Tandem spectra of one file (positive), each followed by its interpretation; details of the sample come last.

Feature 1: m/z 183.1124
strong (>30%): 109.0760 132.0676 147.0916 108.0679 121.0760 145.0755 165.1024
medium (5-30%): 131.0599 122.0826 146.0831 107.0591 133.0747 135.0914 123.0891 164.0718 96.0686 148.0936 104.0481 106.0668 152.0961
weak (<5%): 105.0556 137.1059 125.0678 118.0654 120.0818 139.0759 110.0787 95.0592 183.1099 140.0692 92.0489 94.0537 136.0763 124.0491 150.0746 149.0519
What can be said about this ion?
C9H15N2O2+; most likely C9H14N2O2 as [M+H]+. No structure assigned. Likely class: Diazines. tR 55 s.
Peak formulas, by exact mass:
108.0679 C6H8N2+•
109.0760 C6H9N2+ (C3H6O2 lost)
118.0654 C8H8N+ (CH7NO2 lost)
121.0760 C7H9N2+ (C2H6O2 lost)
131.0599 C8H7N2+ (CH8O2 lost)
132.0676 C8H8N2+•
135.0914 C8H11N2+ (CH4O2 lost)
146.0831 C9H10N2+•
147.0916 C9H11N2+ (2 H2O lost)
165.1024 C9H13N2O+ (H2O lost)

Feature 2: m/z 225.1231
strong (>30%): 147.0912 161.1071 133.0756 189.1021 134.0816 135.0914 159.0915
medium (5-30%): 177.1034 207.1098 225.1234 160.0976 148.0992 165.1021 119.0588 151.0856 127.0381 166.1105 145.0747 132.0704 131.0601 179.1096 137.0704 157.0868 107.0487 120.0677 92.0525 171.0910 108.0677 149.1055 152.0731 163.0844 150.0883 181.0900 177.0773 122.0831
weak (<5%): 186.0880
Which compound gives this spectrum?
C11H17N2O3+; most likely C11H16N2O3 as [M+H]+. No structure assigned. tR 60 s.
Peak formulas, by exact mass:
107.0487 C7H7O+ (C4H10N2O2 lost)
127.0381 C6H7O3+ (C5H10N2 lost)
131.0601 C8H7N2+ (C3H10O3 lost)
133.0756 C8H9N2+ (C3H8O3 lost)
134.0816 C5H12NO3+ (C6H5N lost)
135.0914 C8H11N2+ (C3H6O3 lost)
137.0704 C7H9N2O+ (C4H8O2 lost)
147.0912 C9H11N2+ (C2H6O3 lost)
148.0992 C9H12N2+•
151.0856 C8H11N2O+ (C3H6O2 lost)
159.0915 C10H11N2+ (CH6O3 lost)
161.1071 C10H13N2+ (CH2O2 + H2O lost)
165.1021 C9H13N2O+ (C2H4O2 lost)
171.0910 C11H11N2+ (3 H2O lost)
189.1021 C11H13N2O+ (2 H2O lost)
225.1234 precursor

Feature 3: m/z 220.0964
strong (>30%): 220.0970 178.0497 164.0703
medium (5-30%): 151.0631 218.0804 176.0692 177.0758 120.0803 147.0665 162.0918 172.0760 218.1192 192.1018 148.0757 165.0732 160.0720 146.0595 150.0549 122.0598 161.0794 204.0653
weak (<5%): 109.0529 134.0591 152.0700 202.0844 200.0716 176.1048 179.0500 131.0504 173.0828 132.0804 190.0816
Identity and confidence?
The ion is C12H14NO3+. tR 60 s.
Peak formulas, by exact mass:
120.0803 C8H10N+ (C4H4O3 lost)
122.0598 C7H8NO+ (C5H6O2 lost)
134.0591 C8H8NO+ (C4H6O2 lost)
146.0595 C9H8NO+ (C3H6O2 lost)
148.0757 C9H10NO+ (C3H4O2 lost)
150.0549 C8H8NO2+ (C4H6O lost)
151.0631 C8H9NO2+•
152.0700 C8H10NO2+ (C4H4O lost)
162.0918 C10H12NO+ (C2H2O2 lost)
164.0703 C9H10NO2+ (C3H4O lost)
172.0760 C11H10NO+ (CH4O2 lost)
178.0497 C9H8NO3+ (C3H6 lost)
192.1018 C11H14NO2+ (CO lost)
204.0653 C11H10NO3+ (CH4 lost)
220.0970 precursor

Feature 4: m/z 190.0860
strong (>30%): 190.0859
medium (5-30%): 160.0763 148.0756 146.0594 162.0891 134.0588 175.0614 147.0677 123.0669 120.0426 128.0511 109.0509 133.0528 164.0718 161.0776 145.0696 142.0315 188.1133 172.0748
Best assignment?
C11H12NO2+; most likely C11H11NO2 as [M+H]+. No structure assigned. tR 61 s.
Peak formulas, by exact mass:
123.0669 C7H9NO+•
133.0528 C8H7NO+•
146.0594 C9H8NO+ (C2H4O lost)
147.0677 C9H9NO+•
148.0756 C9H10NO+ (C2H2O lost)
160.0763 C10H10NO+ (CH2O lost)
172.0748 C11H10NO+ (H2O lost)
190.0859 precursor

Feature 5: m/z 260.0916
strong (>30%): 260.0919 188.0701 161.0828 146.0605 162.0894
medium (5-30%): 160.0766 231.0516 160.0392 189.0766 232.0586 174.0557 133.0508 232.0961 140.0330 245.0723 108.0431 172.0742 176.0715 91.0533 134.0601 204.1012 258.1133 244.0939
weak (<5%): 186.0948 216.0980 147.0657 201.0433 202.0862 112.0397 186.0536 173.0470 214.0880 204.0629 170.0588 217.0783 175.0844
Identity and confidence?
C14H14NO4+; most likely C14H13NO4 as [M+H]+. No structure assigned. tR 68 s.
Peak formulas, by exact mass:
91.0533 C7H7+ (C7H7NO4 lost)
112.0397 C5H6NO2+ (C9H8O2 lost)
134.0601 C8H8NO+ (C6H6O3 lost)
146.0605 C9H8NO+ (C5H6O3 lost)
160.0392 C9H6NO2+ (C5H8O2 lost)
161.0828 C10H11NO+•
170.0588 C11H8NO+ (C3H6O3 lost)
188.0701 C11H10NO2+ (C3H4O2 lost)
202.0862 C12H12NO2+ (C2H2O2 lost)
204.1012 C12H14NO2+ (C2O2 lost)
231.0516 C12H9NO4+•
232.0961 C13H14NO3+ (CO lost)
260.0919 precursor

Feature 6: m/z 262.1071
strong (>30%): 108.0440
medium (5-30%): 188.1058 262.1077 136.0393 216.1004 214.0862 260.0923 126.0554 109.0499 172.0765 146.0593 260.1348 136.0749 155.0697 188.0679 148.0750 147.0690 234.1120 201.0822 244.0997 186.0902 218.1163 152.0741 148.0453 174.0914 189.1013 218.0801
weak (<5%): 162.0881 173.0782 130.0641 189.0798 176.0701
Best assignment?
C14H16NO4+; most likely C14H15NO4 as [M+H]+. No structure assigned. tR 78 s.
Peak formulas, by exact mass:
108.0440 C6H6NO+ (C8H10O3 lost)
126.0554 C6H8NO2+ (C8H8O2 lost)
130.0641 C9H8N+ (C5H8O4 lost)
136.0393 C7H6NO2+ (C7H10O2 lost)
136.0749 C8H10NO+ (C6H6O3 lost)
146.0593 C9H8NO+ (C5H8O3 lost)
148.0750 C9H10NO+ (C5H6O3 lost)
155.0697 C8H11O3+ (C6H5NO lost)
174.0914 C11H12NO+ (C3H4O3 lost)
176.0701 C10H10NO2+ (C4H6O2 lost)
186.0902 C12H12NO+ (C2H4O3 lost)
188.1058 C12H14NO+ (C2H2O3 lost)
214.0862 C13H12NO2+ (CH4O2 lost)
218.0801 C12H12NO3+ (C2H4O lost)
218.1163 C13H16NO2+ (CO2 lost)
234.1120 C13H16NO3+ (CO lost)
262.1077 precursor

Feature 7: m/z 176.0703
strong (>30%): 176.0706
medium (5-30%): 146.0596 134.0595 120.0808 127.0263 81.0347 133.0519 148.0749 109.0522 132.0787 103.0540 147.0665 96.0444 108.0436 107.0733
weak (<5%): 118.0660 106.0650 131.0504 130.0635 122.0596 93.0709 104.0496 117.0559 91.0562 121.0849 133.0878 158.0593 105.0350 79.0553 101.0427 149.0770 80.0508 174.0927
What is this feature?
The ion is C10H10NO2+. tR 81 s.
Peak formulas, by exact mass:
96.0444 C5H6NO+ (C5H4O lost)
103.0540 C8H7+ (C2H3NO2 lost)
104.0496 C7H6N+ (C3H4O2 lost)
106.0650 C7H8N+ (C3H2O2 lost)
107.0733 C7H9N+•
108.0436 C6H6NO+ (C4H4O lost)
109.0522 C6H7NO+•
120.0808 C8H10N+ (C2O2 lost)
122.0596 C7H8NO+ (C3H2O lost)
133.0519 C8H7NO+•
134.0595 C8H8NO+ (C2H2O lost)
146.0596 C9H8NO+ (CH2O lost)
148.0749 C9H10NO+ (CO lost)
158.0593 C10H8NO+ (H2O lost)
176.0706 precursor

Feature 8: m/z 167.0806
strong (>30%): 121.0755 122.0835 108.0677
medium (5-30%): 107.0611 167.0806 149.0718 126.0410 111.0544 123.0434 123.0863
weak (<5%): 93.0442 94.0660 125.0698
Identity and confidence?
The ion is C8H11N2O2+. tR 87 s.
Peak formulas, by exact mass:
93.0442 C5H5N2+ (C3H6O2 lost)
107.0611 C6H7N2+ (C2H4O2 lost)
108.0677 C6H8N2+•
111.0544 C5H7N2O+ (C3H4O lost)
121.0755 C7H9N2+ (CH2O2 lost)
122.0835 C7H10N2+•
123.0434 C7H7O2+ (CH4N2 lost)
167.0806 precursor

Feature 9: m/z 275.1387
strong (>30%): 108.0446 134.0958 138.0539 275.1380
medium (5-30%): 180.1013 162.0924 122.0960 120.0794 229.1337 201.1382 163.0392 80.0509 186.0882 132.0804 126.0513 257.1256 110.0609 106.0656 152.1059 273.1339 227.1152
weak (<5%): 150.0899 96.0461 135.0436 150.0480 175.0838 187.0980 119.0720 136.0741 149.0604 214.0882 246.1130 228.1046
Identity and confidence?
C15H19N2O3+; most likely C15H18N2O3 as [M+H]+. No structure assigned. tR 98 s.
Peak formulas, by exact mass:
106.0656 C7H8N+ (C8H11NO3 lost)
108.0446 C6H6NO+ (C9H13NO2 lost)
122.0960 C8H12N+ (C7H7NO3 lost)
132.0804 C9H10N+ (C6H9NO3 lost)
134.0958 C9H12N+ (C6H7NO3 lost)
135.0436 C8H7O2+ (C7H12N2O lost)
138.0539 C7H8NO2+ (C8H11NO lost)
149.0604 C9H9O2+ (C6H10N2O lost)
152.1059 C9H14NO+ (C6H5NO2 lost)
163.0392 C9H7O3+ (C6H12N2 lost)
180.1013 C10H14NO2+ (C5H5NO lost)
201.1382 C13H17N2+ (C2H2O3 lost)
229.1337 C14H17N2O+ (CH2O2 lost)
246.1130 C14H16NO3+ (CH3N lost)
275.1380 precursor

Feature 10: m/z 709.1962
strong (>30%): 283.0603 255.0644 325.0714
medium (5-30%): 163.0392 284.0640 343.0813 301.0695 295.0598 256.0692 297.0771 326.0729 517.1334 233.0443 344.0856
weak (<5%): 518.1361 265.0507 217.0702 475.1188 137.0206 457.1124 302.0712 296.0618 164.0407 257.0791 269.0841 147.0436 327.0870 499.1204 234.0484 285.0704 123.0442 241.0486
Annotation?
The ion is C32H37O18+. tR 104 s.
Peak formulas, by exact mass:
163.0392 C9H7O3+
217.0702 C9H13O6+
233.0443 C12H9O5+
255.0644 C15H11O4+
283.0603 C16H11O5+
295.0598 C17H11O5+
301.0695 C16H13O6+
325.0714 C18H13O6+
343.0813 C18H15O7+
517.1334 C25H25O12+ (C7H12O6 lost)

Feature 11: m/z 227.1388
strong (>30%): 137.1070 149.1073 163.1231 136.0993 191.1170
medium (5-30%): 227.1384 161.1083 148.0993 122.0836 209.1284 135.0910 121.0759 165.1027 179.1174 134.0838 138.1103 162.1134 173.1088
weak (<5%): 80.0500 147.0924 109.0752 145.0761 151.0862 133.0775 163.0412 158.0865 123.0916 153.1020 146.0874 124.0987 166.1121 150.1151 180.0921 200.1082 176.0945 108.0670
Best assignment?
C11H19N2O3+; most likely C11H18N2O3 as [M+H]+. No structure assigned. Likely class: Diazines. tR 109 s.
Peak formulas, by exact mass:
80.0500 C5H6N+ (C6H13NO3 lost)
121.0759 C7H9N2+ (C4H10O3 lost)
122.0836 C7H10N2+•
135.0910 C8H11N2+ (C3H8O3 lost)
136.0993 C8H12N2+•
137.1070 C8H13N2+ (C3H6O3 lost)
148.0993 C9H12N2+•
149.1073 C9H13N2+ (C2H6O3 lost)
163.1231 C10H15N2+ (CH2O2 + H2O lost)
165.1027 C9H13N2O+ (C2H6O2 lost)
179.1174 C10H15N2O+ (CH4O2 lost)
191.1170 C11H15N2O+ (2 H2O lost)
209.1284 C11H17N2O2+ (H2O lost)
227.1384 precursor

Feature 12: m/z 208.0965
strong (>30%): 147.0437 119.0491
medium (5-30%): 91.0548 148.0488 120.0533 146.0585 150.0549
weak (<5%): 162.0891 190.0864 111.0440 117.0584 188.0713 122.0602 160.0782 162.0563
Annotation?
The ion is C11H14NO3+. Likely class: Cinnamic acids and derivatives. tR 121 s.
Peak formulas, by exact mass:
91.0548 C7H7+ (C4H7NO3 lost)
119.0491 C8H7O+ (C3H7NO2 lost)
147.0437 C9H7O2+ (C2H7NO lost)
150.0549 C8H8NO2+ (C3H6O lost)

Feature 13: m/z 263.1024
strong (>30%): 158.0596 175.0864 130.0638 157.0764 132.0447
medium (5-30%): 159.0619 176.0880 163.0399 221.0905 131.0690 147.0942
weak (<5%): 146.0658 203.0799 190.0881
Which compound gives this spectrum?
C13H15N2O4+; most likely C13H14N2O4 as [M+H]+. No structure assigned. tR 138 s.
Candidates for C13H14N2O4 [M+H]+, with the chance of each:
2-acetamido-3-(2-oxo-1,3-dihydroindol-3-yl)propanoic acid, CC(=O)NC(CC1C(=O)Nc2ccccc21)C(=O)O, p=0.30
CC(=O)N1C(C(=O)O)CC2(O)c3ccccc3NC12, p=0.15
none of these, p=0.55
Peak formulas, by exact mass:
132.0447 C8H6NO+ (C5H9NO3 lost)
157.0764 C10H9N2+ (C3H6O4 lost)
158.0596 C10H8NO+ (C3H7NO3 lost)
175.0864 C10H11N2O+ (C3H4O3 lost)

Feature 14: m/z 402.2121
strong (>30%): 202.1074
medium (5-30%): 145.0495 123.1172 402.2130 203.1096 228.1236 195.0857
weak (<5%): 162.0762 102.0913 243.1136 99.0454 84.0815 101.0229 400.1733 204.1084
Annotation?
C19H32NO8+; most likely C19H31NO8 as [M+H]+. No structure assigned. Likely class: Carboxylic acids and derivatives. tR 151 s.
Candidates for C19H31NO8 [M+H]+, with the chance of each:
CC1(C)CC(OC(=O)CCC(=O)O)CC(C)(C)N1CCOC(=O)CCC(=O)O (in silico), p=0.22
none of these, p=0.78
Peak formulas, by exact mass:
123.1172 C9H15+
145.0495 C6H9O4+
162.0762 C6H12NO4+
195.0857 C7H15O6+
202.1074 C9H16NO4+
228.1236 C11H18NO4+ (C8H14O4 lost)
402.2130 precursor

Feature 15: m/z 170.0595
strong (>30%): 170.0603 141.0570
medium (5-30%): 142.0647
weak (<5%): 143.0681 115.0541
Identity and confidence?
The ion is C11H8NO+. tR 157 s.
Peak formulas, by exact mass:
115.0541 C9H7+ (C2HNO lost)
141.0570 C10H7N+•
142.0647 C10H8N+ (CO lost)
170.0603 precursor

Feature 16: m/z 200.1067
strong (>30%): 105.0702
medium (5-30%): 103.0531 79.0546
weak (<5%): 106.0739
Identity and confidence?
The ion is C13H14NO+. tR 159 s.
Peak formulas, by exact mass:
79.0546 C6H7+ (C7H7NO lost)
103.0531 C8H7+ (C5H7NO lost)
105.0702 C8H9+ (C5H5NO lost)

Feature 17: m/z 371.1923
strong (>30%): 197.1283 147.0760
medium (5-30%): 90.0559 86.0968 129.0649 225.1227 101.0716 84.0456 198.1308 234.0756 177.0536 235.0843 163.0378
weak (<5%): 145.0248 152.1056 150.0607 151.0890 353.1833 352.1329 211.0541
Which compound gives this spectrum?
C16H27N4O6+; most likely C16H26N4O6 as [M+H]+. No structure assigned. Likely class: Polypeptides. tR 167 s.
Candidates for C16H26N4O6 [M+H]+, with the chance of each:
CCC(C)C(NC(=O)C1CCC(=O)N1)C(=O)NCC(=O)NC(C)C(=O)O (in silico), p=0.13
CC(C)CC(NC(=O)C1CCC(=O)N1)C(=O)NCC(=O)NC(C)C(=O)O (in silico), p=0.03
none of these, p=0.84
Peak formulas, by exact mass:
86.0968 C5H12N+
101.0716 C4H9N2O+
129.0649 C5H9N2O2+
147.0760 C5H11N2O3+
177.0536 C10H9O3+ (C6H18N4O3 lost)
197.1283 C10H17N2O2+ (C6H10N2O4 lost)
225.1227 C11H17N2O3+ (C5H10N2O3 lost)

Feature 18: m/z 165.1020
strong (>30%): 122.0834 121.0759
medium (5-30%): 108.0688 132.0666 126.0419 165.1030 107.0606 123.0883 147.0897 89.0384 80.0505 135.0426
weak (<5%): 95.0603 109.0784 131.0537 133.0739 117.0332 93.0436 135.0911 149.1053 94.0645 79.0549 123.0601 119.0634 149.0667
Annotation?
C9H13N2O+; most likely C9H12N2O as [M+H]+. No structure assigned. tR 169 s.
Candidates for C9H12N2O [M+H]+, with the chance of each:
4-(2-methylpyrimidin-4-yl)butan-2-one, CC(=O)CCc1ccnc(C)n1, p=0.30
4-(3-methylpyrazin-2-yl)butan-2-one, CC(=O)CCc1nccnc1C, p=0.11
none of these, p=0.59
Peak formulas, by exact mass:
89.0384 C7H5+ (C2H8N2O lost)
95.0603 C5H7N2+ (C4H6O lost)
107.0606 C6H7N2+ (C3H6O lost)
108.0688 C6H8N2+•
121.0759 C7H9N2+ (C2H4O lost)
122.0834 C7H10N2+•
165.1030 precursor

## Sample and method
Source given for the study: food metagenome
MS platform: maXis
Extract: ethanol
Method: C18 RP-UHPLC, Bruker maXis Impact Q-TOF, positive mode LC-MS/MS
Material: food and beverage
Project: Global Foodomics dataset 3500
